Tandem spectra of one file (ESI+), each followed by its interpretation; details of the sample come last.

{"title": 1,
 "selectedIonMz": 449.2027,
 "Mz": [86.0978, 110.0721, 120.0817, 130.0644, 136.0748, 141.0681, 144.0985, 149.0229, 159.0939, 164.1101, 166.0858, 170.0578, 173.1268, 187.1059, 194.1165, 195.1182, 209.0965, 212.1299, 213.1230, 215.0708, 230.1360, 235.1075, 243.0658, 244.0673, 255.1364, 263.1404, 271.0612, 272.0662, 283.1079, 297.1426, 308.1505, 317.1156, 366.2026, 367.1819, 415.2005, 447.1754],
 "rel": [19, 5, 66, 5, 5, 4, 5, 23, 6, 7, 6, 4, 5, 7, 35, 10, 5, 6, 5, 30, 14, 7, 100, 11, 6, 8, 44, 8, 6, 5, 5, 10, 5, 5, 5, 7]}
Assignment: Unknown. It comes off at 188 s.

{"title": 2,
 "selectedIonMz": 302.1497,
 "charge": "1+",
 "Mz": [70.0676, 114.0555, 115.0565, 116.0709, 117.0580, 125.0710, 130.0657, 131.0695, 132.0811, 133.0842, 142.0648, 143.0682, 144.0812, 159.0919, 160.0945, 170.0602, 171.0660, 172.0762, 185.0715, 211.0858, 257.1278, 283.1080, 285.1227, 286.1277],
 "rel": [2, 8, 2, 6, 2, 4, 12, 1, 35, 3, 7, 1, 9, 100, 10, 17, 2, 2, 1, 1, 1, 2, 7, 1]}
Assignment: Formula C16H19N3O3, ion [M+H]+. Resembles trp-pro (NC(Cc1c[nH]c2ccccc12)C(=O)N1CCCC1C(=O)O) but not peak for peak; possibly an isomer. Class: Organic acids and derivatives / Carboxylic acids and derivatives. It comes off at 192 s.
Peak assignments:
  170.0602 = C11H8NO+
  159.0919 = C10H11N2+
  144.0812 = C10H10N+
  132.0811 = C9H10N+

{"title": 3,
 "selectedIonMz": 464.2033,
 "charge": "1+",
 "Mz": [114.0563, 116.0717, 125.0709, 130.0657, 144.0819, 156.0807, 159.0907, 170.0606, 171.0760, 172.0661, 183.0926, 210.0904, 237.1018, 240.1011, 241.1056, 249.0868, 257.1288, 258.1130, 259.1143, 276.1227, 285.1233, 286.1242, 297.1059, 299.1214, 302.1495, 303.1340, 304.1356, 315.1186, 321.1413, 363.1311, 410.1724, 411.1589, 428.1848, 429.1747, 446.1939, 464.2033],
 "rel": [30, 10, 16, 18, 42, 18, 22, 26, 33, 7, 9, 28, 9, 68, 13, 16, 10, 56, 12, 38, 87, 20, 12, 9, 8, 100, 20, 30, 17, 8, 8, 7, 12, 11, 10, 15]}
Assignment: C22H30N3O8+; most likely C22H29N3O8 as [M+H]+. No structure assigned. It comes off at 193 s.
Candidates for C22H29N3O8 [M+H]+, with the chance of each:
  O=C(CNC(Cc1c[nH]c2ccccc12)C(=O)N1CCCC1C(=O)O)C(O)C(O)C(O)CO (in silico): 8%
  NC(Cc1cn(C2OC(CO)C(O)C(O)C2O)c2ccccc12)C(=O)N1CCCC1C(=O)O (in silico): 3%
  something else: 89%
Peak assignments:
  464.2033 = C22H30N3O8+ (precursor)
  446.1939 = C22H28N3O7+ (H2O lost)
  410.1724 = C22H24N3O5+ (3 H2O lost)
  315.1186 = C13H19N2O7+
  303.1340 = C16H19N2O4+
  285.1233 = C16H17N2O3+
  258.1130 = C15H16NO3+
  257.1288 = C15H17N2O2+
  183.0926 = C12H11N2+
  171.0760 = C7H11N2O3+
  170.0606 = C11H8NO+
  156.0807 = C11H10N+
  144.0819 = C10H10N+
  130.0657 = C9H8N+
  125.0709 = C6H9N2O+
  116.0717 = C5H10NO2+
  114.0563 = C5H8NO2+

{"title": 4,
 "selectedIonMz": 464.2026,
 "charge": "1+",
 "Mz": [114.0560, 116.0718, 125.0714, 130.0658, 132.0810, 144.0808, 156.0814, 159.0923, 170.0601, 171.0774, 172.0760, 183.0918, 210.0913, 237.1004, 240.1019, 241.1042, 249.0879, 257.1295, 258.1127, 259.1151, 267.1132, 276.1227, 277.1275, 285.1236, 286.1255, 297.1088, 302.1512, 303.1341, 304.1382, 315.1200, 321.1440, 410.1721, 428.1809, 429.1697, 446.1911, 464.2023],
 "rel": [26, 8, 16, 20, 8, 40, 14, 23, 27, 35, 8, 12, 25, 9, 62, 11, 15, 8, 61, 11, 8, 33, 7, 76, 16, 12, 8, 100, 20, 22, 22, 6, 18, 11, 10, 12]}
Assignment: C22H30N3O8+; most likely C22H29N3O8 as [M+H]+. No structure assigned. It comes off at 197 s.
Candidates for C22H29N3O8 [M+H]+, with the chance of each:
  O=C(CNC(Cc1c[nH]c2ccccc12)C(=O)N1CCCC1C(=O)O)C(O)C(O)C(O)CO (in silico): 8%
  NC(Cc1cn(C2OC(CO)C(O)C(O)C2O)c2ccccc12)C(=O)N1CCCC1C(=O)O (in silico): 3%
  something else: 89%
Peak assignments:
  464.2023 = C22H30N3O8+ (precursor)
  410.1721 = C22H24N3O5+ (3 H2O lost)
  315.1200 = C13H19N2O7+
  303.1341 = C16H19N2O4+
  302.1512 = C16H20N3O3+
  297.1088 = C13H17N2O6+
  285.1236 = C16H17N2O3+
  267.1132 = C16H15N2O2+
  258.1127 = C15H16NO3+
  257.1295 = C15H17N2O2+
  249.0879 = C12H13N2O4+
  240.1019 = C15H14NO2+
  210.0913 = C14H12NO+
  183.0918 = C12H11N2+
  172.0760 = C11H10NO+
  171.0774 = C7H11N2O3+
  170.0601 = C11H8NO+
  159.0923 = C10H11N2+
  156.0814 = C11H10N+
  144.0808 = C10H10N+
  132.0810 = C9H10N+
  130.0658 = C9H8N+
  125.0714 = C6H9N2O+
  116.0718 = C5H10NO2+
  114.0560 = C5H8NO2+

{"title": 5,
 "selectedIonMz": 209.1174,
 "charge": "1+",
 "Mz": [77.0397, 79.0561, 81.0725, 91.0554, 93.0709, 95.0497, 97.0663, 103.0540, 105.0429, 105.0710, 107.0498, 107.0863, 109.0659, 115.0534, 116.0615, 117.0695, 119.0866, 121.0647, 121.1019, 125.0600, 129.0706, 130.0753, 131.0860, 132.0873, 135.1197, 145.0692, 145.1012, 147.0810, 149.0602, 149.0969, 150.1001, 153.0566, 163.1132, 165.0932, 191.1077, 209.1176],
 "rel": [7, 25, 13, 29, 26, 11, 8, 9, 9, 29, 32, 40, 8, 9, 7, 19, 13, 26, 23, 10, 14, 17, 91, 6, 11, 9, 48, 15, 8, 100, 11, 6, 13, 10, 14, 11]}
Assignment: Composition C12H17O3+; not identified further. It comes off at 198 s.
Peak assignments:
  209.1176 = C12H17O3+ (precursor)
  191.1077 = C12H15O2+ (H2O lost)
  163.1132 = C11H15O+ (CH2O2 lost)
  149.0969 = C10H13O+ (C2H4O2 lost)
  149.0602 = C9H9O2+ (C3H8O lost)
  147.0810 = C10H11O+ (C2H6O2 lost)
  145.1012 = C11H13+ (CH2O2 + H2O lost)
  131.0860 = C10H11+ (C2H6O3 lost)
  129.0706 = C10H9+ (C2H8O3 lost)
  125.0600 = C7H9O2+ (C5H8O lost)
  121.1019 = C9H13+ (C3H4O3 lost)
  121.0647 = C8H9O+ (C4H8O2 lost)
  119.0866 = C9H11+ (C3H6O3 lost)
  117.0695 = C9H9+ (C3H8O3 lost)
  109.0659 = C7H9O+
  107.0863 = C8H11+
  107.0498 = C7H7O+
  105.0710 = C8H9+
  103.0540 = C8H7+
  95.0497 = C6H7O+
  93.0709 = C7H9+
  91.0554 = C7H7+
  77.0397 = C6H5+

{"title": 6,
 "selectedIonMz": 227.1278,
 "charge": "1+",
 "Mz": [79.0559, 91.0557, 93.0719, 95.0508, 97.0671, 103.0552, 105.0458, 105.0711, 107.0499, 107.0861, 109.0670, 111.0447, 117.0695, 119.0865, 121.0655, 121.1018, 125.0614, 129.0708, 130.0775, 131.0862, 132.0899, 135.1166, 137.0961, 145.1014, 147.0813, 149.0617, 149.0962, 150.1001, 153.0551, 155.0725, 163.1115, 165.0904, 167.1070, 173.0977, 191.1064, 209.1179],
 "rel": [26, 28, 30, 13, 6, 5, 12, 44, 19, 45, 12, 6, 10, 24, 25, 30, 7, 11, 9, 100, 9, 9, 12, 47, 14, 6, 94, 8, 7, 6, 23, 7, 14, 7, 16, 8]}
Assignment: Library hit: 12-hydroxyjasmonic acid; C12H18O4; [M+H]+; O=C(O)CC1CCC(=O)C1CC=CCCO. (Lipids and lipid-like molecules > Fatty Acyls). It comes off at 198 s.
Peak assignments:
  209.1179 = C12H17O3+ (H2O lost)
  191.1064 = C12H15O2+ (2 H2O lost)
  167.1070 = C10H15O2+ (C2H4O2 lost)
  163.1115 = C11H15O+ (CH2O2 + H2O lost)
  153.0551 = C8H9O3+ (C4H10O lost)
  149.0962 = C10H13O+ (C2H6O3 lost)
  147.0813 = C10H11O+ (C2H8O3 lost)
  145.1014 = C11H13+ (CH6O4 lost)
  137.0961 = C9H13O+ (C3H6O3 lost)
  135.1166 = C10H15+ (C2H4O4 lost)
  131.0862 = C10H11+ (C2H8O4 lost)
  129.0708 = C10H9+ (C2H10O4 lost)
  121.1018 = C9H13+
  121.0655 = C8H9O+
  119.0865 = C9H11+
  117.0695 = C9H9+
  111.0447 = C6H7O2+
  107.0861 = C8H11+
  107.0499 = C7H7O+
  105.0711 = C8H9+
  103.0552 = C8H7+

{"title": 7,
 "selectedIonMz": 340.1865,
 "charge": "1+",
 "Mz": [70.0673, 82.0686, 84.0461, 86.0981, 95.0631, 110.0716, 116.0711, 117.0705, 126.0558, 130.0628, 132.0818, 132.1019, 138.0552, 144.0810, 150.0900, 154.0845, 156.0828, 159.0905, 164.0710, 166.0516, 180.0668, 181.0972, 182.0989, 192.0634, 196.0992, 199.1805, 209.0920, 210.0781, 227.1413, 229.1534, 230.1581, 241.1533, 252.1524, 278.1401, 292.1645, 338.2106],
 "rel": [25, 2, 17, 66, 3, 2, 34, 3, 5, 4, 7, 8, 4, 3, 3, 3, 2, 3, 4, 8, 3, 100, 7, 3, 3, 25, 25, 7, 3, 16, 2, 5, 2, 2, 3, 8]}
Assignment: C16H26N3O5+; most likely C16H25N3O5 as [M+H]+. No structure assigned. It comes off at 198 s.
Candidates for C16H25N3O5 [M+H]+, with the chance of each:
  CCC(C)C(NC(=O)C1CCCN1C(=O)C1CCC(=O)N1)C(=O)O (in silico): 6%
  CC(C)CC(NC(=O)C1CCCN1C(=O)C1CCC(=O)N1)C(=O)O (in silico): 4%
  something else: 90%
Peak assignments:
  209.0920 = C10H13N2O3+
  199.1805 = C11H23N2O+
  181.0972 = C9H13N2O2+
  164.0710 = C9H10NO2+
  132.1019 = C6H14NO2+
  132.0818 = C9H10N+
  126.0558 = C6H8NO2+
  116.0711 = C5H10NO2+

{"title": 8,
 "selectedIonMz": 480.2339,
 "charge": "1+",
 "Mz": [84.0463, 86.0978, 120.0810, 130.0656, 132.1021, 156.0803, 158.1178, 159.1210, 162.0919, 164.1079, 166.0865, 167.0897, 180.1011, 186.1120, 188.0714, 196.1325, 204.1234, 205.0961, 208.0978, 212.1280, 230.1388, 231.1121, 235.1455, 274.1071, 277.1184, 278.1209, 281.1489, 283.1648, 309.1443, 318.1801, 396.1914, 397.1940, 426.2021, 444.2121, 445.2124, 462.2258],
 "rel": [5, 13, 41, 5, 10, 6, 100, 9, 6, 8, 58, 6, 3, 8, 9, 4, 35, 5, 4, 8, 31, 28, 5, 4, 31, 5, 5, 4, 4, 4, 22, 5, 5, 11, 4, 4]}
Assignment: C23H34N3O8+; most likely C23H33N3O8 as [M+H]+. No structure assigned. It comes off at 202 s.
Peak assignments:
  426.2021 = C23H28N3O5+ (3 H2O lost)
  396.1914 = C19H28N2O7+•
  277.1184 = C14H17N2O4+
  235.1455 = C13H19N2O2+
  230.1388 = C11H20NO4+
  212.1280 = C11H18NO3+
  204.1234 = C9H18NO4+
  188.0714 = C11H10NO2+
  166.0865 = C9H12NO2+
  164.1079 = C10H14NO+
  162.0919 = C10H12NO+
  158.1178 = C8H16NO2+
  156.0803 = C11H10N+
  132.1021 = C6H14NO2+
  130.0656 = C9H8N+
  120.0810 = C8H10N+

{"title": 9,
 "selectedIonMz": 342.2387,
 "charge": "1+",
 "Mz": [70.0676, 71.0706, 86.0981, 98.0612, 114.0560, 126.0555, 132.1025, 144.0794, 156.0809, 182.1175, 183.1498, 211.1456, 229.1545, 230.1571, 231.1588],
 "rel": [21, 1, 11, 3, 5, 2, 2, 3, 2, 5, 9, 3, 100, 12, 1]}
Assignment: Neutral formula C17H31N3O4 ([M+H]+); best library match diprotin A, SMILES CCC(C)C(N)C(=O)N1CCCC1C(=O)NC(C(=O)O)C(C)CC. Stereochemistry is not determined. Compound class: Organic acids and derivatives > Carboxylic acids and derivatives. It comes off at 209 s.
Peak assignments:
  229.1545 = C11H21N2O3+
  211.1456 = C11H19N2O2+
  183.1498 = C10H19N2O+
  132.1025 = C6H14NO2+
  126.0555 = C6H8NO2+
  98.0612 = C5H8NO+

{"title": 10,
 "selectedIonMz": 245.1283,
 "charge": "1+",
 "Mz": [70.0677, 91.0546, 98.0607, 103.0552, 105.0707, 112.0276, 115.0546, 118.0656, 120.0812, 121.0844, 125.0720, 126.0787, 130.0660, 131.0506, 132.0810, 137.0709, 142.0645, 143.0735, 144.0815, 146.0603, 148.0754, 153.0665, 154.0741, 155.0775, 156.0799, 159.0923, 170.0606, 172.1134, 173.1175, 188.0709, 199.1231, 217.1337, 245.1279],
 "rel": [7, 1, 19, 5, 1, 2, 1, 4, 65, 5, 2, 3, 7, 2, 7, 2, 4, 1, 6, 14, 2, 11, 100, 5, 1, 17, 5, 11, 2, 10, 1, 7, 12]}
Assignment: Composition C14H17N2O2+; not identified further. Class: Carboxylic acids and derivatives. It comes off at 219 s.
Peak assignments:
  245.1279 = C14H17N2O2+ (precursor)
  217.1337 = C13H17N2O+ (CO lost)
  188.0709 = C11H10NO2+ (C3H7N lost)
  172.1134 = C12H14N+ (C2H3NO2 lost)
  170.0606 = C11H8NO+ (C3H9NO lost)
  159.0923 = C10H11N2+ (C4H6O2 lost)
  154.0741 = C7H10N2O2+•
  153.0665 = C7H9N2O2+ (C7H8 lost)
  146.0603 = C9H8NO+ (C5H9NO lost)
  144.0815 = C10H10N+
  132.0810 = C9H10N+
  130.0660 = C9H8N+
  120.0812 = C8H10N+
  118.0656 = C8H8N+
  103.0552 = C8H7+
  98.0607 = C5H8NO+

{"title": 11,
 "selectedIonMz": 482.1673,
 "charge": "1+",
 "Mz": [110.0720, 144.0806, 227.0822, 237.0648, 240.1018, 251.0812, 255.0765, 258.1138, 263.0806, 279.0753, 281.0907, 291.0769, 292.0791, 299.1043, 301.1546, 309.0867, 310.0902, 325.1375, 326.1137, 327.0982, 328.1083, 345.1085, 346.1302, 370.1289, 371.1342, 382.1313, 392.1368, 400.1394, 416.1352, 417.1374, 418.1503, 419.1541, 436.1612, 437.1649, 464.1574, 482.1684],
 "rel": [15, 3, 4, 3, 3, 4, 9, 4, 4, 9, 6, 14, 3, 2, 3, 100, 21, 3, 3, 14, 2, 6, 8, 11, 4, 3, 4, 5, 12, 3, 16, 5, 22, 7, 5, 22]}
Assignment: C23H24N5O7+; most likely C23H23N5O7 as [M+H]+. No structure assigned. It comes off at 226 s.
Peak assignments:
  482.1684 = C23H24N5O7+ (precursor)
  464.1574 = C23H22N5O6+ (H2O lost)
  418.1503 = C19H22N4O7+•
  416.1352 = C22H18N5O4+ (CH6O3 lost)
  400.1394 = C21H22NO7+ (C2H2N4 lost)
  392.1368 = C20H18N5O4+ (C3H6O3 lost)
  370.1289 = C20H20NO6+
  345.1085 = C17H17N2O6+
  327.0982 = C17H15N2O5+
  309.0867 = C15H11N5O3+•
  291.0769 = C17H11N2O3+
  258.1138 = C15H16NO3+
  255.0765 = C14H11N2O3+
  227.0822 = C13H11N2O2+
  110.0720 = C5H8N3+

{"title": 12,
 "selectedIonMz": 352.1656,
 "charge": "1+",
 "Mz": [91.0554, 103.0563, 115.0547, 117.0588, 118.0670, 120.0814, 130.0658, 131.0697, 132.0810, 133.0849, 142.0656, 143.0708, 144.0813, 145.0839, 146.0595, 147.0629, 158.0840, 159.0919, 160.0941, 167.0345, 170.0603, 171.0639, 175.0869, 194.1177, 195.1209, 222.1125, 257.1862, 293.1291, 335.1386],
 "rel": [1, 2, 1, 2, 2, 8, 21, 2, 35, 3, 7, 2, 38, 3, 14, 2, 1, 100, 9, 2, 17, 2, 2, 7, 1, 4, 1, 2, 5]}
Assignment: C20H21N3O3, seen as [M+H]+. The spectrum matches Trp-Phe, NC(Cc1c[nH]c2ccccc12)C(=O)NC(Cc1ccccc1)C(=O)O (MSI level 2). Compound class: Organic acids and derivatives > Carboxylic acids and derivatives. It comes off at 236 s.
Peak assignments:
  293.1291 = C18H17N2O2+ (C2H5NO lost)
  175.0869 = C10H11N2O+
  170.0603 = C11H8NO+
  159.0919 = C10H11N2+ tryptophan immonium
  144.0813 = C10H10N+
  142.0656 = C10H8N+
  132.0810 = C9H10N+
  130.0658 = C9H8N+ indolylmethyl (quinolinium)
  120.0814 = C8H10N+ phenylalanine immonium
  115.0547 = C9H7+

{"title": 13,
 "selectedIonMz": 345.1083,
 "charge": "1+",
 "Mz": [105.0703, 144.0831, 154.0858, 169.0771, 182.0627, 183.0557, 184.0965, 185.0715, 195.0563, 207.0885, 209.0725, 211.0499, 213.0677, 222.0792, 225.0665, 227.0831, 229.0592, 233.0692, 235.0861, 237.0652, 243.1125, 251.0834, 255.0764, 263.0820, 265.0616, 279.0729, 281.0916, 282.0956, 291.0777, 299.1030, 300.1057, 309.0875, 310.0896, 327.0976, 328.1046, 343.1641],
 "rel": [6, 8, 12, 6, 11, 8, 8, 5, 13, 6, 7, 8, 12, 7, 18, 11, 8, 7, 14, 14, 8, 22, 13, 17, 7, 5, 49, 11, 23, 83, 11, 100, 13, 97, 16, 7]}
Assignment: C17H17N2O6+; most likely C17H16N2O6 as [M+H]+. No structure assigned. Class: Harmala alkaloids. It comes off at 239 s.
Peak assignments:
  327.0976 = C17H15N2O5+ (H2O lost)
  309.0875 = C17H13N2O4+ (2 H2O lost)
  299.1030 = C16H15N2O4+ (CH2O2 lost)
  291.0777 = C17H11N2O3+ (3 H2O lost)
  265.0616 = C15H9N2O3+ (C2H8O3 lost)
  263.0820 = C16H11N2O2+ (CH6O4 lost)
  255.0764 = C14H11N2O3+ (C3H6O3 lost)
  227.0831 = C13H11N2O2+
  225.0665 = C13H9N2O2+
  211.0499 = C12H7N2O2+
  209.0725 = C13H9N2O+
  195.0563 = C12H7N2O+
  185.0715 = C11H9N2O+
  183.0557 = C11H7N2O+
  169.0771 = C11H9N2+
  154.0858 = C8H12NO2+
  105.0703 = C8H9+

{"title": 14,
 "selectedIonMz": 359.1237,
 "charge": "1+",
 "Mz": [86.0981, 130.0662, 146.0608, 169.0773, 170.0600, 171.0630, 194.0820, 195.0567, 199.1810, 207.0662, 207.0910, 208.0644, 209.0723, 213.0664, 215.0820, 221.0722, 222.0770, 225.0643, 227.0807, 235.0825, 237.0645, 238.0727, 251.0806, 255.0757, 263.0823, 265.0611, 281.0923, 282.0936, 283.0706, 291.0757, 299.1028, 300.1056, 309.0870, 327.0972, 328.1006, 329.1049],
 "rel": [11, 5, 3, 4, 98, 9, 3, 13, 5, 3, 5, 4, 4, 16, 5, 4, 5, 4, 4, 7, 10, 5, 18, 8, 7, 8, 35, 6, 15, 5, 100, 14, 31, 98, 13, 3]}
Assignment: C18H19N2O6+; most likely C18H18N2O6 as [M+H]+. No structure assigned. It comes off at 243 s.
Peak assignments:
  309.0870 = C17H13N2O4+ (CH6O2 lost)
  299.1028 = C16H15N2O4+ (C2H4O2 lost)
  281.0923 = C16H13N2O3+ (C2H6O3 lost)
  265.0611 = C15H9N2O3+ (C3H10O3 lost)
  263.0823 = C16H11N2O2+ (C2H8O4 lost)
  251.0806 = C12H13NO5+•
  238.0727 = C11H12NO5+
  237.0645 = C11H11NO5+•
  222.0770 = C11H12NO4+
  215.0820 = C12H11N2O2+
  213.0664 = C12H9N2O2+
  195.0567 = C12H7N2O+
  170.0600 = C11H8NO+
  130.0662 = C9H8N+

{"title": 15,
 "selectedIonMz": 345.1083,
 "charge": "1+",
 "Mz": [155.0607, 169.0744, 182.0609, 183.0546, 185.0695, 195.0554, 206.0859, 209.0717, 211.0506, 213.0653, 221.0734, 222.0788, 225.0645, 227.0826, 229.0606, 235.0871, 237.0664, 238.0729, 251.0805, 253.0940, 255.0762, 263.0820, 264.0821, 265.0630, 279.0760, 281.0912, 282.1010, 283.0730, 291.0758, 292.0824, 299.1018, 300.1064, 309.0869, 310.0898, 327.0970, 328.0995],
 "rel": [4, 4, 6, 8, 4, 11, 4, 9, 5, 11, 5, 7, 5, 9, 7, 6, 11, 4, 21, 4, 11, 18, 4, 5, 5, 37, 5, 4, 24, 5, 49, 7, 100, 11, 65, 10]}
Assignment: C17H17N2O6+; most likely C17H16N2O6 as [M+H]+. No structure assigned. Class: Harmala alkaloids. It comes off at 248 s.
Peak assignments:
  309.0869 = C17H13N2O4+ (2 H2O lost)
  292.0824 = C14H14NO6+ (C3H3N lost)
  291.0758 = C14H13NO6+•
  283.0730 = C15H11N2O4+ (C2H6O2 lost)
  281.0912 = C13H15NO6+•
  263.0820 = C16H11N2O2+ (CH6O4 lost)
  255.0762 = C14H11N2O3+ (C3H6O3 lost)
  251.0805 = C12H13NO5+•
  237.0664 = C14H9N2O2+
  235.0871 = C15H11N2O+
  229.0606 = C12H9N2O3+
  227.0826 = C13H11N2O2+
  211.0506 = C12H7N2O2+
  209.0717 = C13H9N2O+
  195.0554 = C12H7N2O+
  182.0609 = C12H8NO+

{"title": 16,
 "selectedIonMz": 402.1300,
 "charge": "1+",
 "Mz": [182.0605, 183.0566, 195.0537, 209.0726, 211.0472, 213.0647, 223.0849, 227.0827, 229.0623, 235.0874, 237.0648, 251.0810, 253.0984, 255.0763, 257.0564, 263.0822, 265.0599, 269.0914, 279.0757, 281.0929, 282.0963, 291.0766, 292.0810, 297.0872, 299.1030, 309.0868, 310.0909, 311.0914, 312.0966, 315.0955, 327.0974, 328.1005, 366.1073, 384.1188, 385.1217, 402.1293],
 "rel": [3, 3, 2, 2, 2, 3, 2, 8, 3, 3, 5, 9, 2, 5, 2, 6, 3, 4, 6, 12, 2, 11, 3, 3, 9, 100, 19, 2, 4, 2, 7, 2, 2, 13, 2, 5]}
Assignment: C19H20N3O7+; most likely C19H19N3O7 as [M+H]+. No structure assigned. It comes off at 252 s.
Peak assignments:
  402.1293 = C19H20N3O7+ (precursor)
  384.1188 = C19H18N3O6+ (H2O lost)
  327.0974 = C17H15N2O5+ (C2H5NO2 lost)
  309.0868 = C17H13N2O4+ (C2H7NO3 lost)
  299.1030 = C16H15N2O4+
  291.0766 = C17H11N2O3+
  281.0929 = C16H13N2O3+
  263.0822 = C16H11N2O2+
  255.0763 = C14H11N2O3+
  227.0827 = C13H11N2O2+

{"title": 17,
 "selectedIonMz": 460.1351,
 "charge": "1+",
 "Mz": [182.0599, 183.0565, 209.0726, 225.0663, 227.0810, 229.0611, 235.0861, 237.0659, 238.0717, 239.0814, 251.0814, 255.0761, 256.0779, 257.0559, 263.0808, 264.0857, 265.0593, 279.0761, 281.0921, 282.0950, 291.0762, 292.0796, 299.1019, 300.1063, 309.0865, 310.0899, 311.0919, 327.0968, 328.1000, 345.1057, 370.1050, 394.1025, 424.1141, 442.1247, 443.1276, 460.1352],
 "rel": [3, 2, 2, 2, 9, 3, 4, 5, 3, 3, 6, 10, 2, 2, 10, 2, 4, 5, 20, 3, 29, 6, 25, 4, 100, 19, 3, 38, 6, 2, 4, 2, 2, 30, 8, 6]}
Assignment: C21H22N3O9+; most likely C21H21N3O9 as [M+H]+. No structure assigned. Class: Carboxylic acids and derivatives. It comes off at 254 s.
Peak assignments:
  460.1352 = C21H22N3O9+ (precursor)
  442.1247 = C21H20N3O8+ (H2O lost)
  370.1050 = C18H16N3O6+ (C3H6O3 lost)
  327.0968 = C14H17NO8+•
  309.0865 = C14H15NO7+•
  299.1019 = C13H17NO7+•
  291.0762 = C17H11N2O3+
  281.0921 = C16H13N2O3+
  251.0814 = C15H11N2O2+
  237.0659 = C14H9N2O2+

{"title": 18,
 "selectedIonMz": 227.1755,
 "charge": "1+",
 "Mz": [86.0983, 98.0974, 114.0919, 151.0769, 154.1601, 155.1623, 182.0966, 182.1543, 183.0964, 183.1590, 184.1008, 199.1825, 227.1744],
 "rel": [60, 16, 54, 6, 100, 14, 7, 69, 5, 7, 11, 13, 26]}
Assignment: Composition C12H23N2O2+; not identified further. Class: Carboxylic acids and derivatives. It comes off at 260 s.
Peak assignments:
  227.1744 = C12H23N2O2+ (precursor)
  182.1543 = C11H20NO+ (CH3NO lost)
  154.1601 = C10H20N+ (C2H3NO2 lost)
  114.0919 = C6H12NO+
  98.0974 = C6H12N+

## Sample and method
Source given for the study: food metagenome
Mass spectrometer: maXis
Extract: ethanol-water (19:1)
Food category: food_source_plant
Material: Miso_fermented_soybean_paste
Method: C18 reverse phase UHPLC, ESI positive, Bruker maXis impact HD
Setting: solid material, frozen
Project: GFOP - Food - Beverage - Data set 1
Repository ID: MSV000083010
